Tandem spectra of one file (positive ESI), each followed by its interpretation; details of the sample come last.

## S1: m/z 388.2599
strong (>30%): 388.260 [C22H34N3O3+ (precursor)] 184.170 [C11H22NO+] 188.071 [C11H10NO2+]
medium (5-30%): 231.113 [C13H15N2O2+] 175.034 269.090 158.154 [C9H20NO+] 130.065 [C9H8N+] 84.081 [C5H10N+] 143.032 [C4H5N3O3+•] 144.081 [C10H10N+] 288.169 277.026 146.060 [C9H8NO+] 261.054 228.103 [C14H14NO2+]
weak (<5%): 117.981 58.089
Assignment: Likely formula C22H33N3O3 ([M+H]+, ion C22H34N3O3+). RT = 1.0 min.
Structure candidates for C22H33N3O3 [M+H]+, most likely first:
CC1(C)CC(O)CC(C)(C)N1CCNC(Cc1c[nH]c2ccccc12)C(=O)O (in silico): 0.22
not listed: 0.78

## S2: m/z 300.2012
strong (>30%): 89.060 [C4H9O2+ from *CCOCCO] 133.086 [C6H13O3+ from *CCOCCOCCO] 283.175 [C12H27O7+]
medium (5-30%): 177.112
weak (<5%): 204.935
Assignment: C12H26O7, seen as [M+NH4]+; assigned to Hexaethylene glycol, OCCOCCOCCOCCOCCOCCO. Likely class: Organooxygen compounds. RT = 1.7 min.
Structure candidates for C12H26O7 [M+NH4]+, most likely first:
Hexaethylene glycol, OCCOCCOCCOCCOCCOCCO: 0.93
not listed: 0.07

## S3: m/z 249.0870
strong (>30%): 188.071 [C11H10NO2+] 146.060 [C9H8NO+]
medium (5-30%): 176.071 [C10H10NO2+] 74.024 [C2H4NO2+] 159.092 [C10H11N2+] 144.081 [C10H10N+] 132.081 [C9H10N+] 189.074 118.065 [C8H8N+] 84.960 205.098 [C11H13N2O2+] 170.060 [C11H8NO+] 190.050 [C10H8NO3+]
weak (<5%): 232.061 [C12H10NO4+] 226.923 192.911
Assignment: Likely formula C12H12N2O4 ([M+H]+, ion C12H13N2O4+). RT = 1.0 min.
Structure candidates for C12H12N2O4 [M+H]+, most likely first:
3-(2-amino-2-carboxyethyl)indole-1-carboxylic acid, NC(Cc1cn(C(=O)O)c2ccccc12)C(=O)O: 0.35
2-(carboxyamino)-3-(1H-indol-3-yl)propanoic acid, O=C(O)NC(Cc1c[nH]c2ccccc12)C(=O)O: 0.14
not listed: 0.51

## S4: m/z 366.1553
strong (>30%): 190.123 [C12H16NO+]
medium (5-30%): 366.155 [C18H24NO7+ (precursor)] 174.091 [C11H12NO+] 90.977 191.126
weak (<5%): 148.076 [C9H10NO+]
Assignment: Likely formula C18H23NO7 ([M+H]+, ion C18H24NO7+). RT = 1.7 min

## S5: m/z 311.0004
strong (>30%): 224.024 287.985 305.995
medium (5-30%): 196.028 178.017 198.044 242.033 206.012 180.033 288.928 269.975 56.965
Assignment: Unassigned. RT = 1.1 min

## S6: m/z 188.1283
strong (>30%): 102.055 [C4H8NO2+] 56.050 [C3H6N+]
medium (5-30%): 188.128 [C9H18NO3+ (precursor)] 146.060 144.102 [C7H14NO2+] 74.060 [C3H8NO+] 74.024 [C2H4NO2+] 88.022 142.123 [C8H16NO+]
weak (<5%): 84.960 56.965
Assignment: The ion is C9H18NO3+. Likely class: Carboxylic acids and derivatives. RT = 1.6 min

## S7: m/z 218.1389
strong (>30%): 183.102 [C10H15O3+] 190.953 99.044 [C5H7O2+] 172.941 194.943
medium (5-30%): 165.091 [C10H13O2+] 155.107 [C9H15O2+] 195.958 123.081 [C8H11O+] 176.973 119.085 [C9H11+]
weak (<5%): 154.932 137.096 [C9H13O+] 127.076 [C7H11O2+]
Assignment: Likely formula C10H16O4 ([M+NH4]+, ion C10H20NO4+). RT = 1.4 min.
Structure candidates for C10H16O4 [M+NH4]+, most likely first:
6,9-dioxo-decanoic acid, CC(=O)CCC(=O)CCCCC(=O)O: 0.18
not listed: 0.82

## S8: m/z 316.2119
strong (>30%): 102.091 [C5H12NO+] 316.212 [C16H30NO5+ (precursor)]
medium (5-30%): 123.117 [C9H15+] 149.060 [C9H9O2+] 81.070 [C6H9+] 62.061 [C2H8NO+] 128.107 [C7H14NO+]
Assignment: Likely formula C16H29NO5 ([M+H]+, ion C16H30NO5+). Likely class: Fatty Acyls. RT = 2.0 min.
Structure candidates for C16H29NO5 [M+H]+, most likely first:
COC(=O)CCC(=O)OCCN1C(C)(C)CC(O)CC1(C)C: 0.21
COC(=O)CCC(=O)OC1CC(C)(C)N(CCO)C(C)(C)C1 (in silico): 0.06
not listed: 0.73
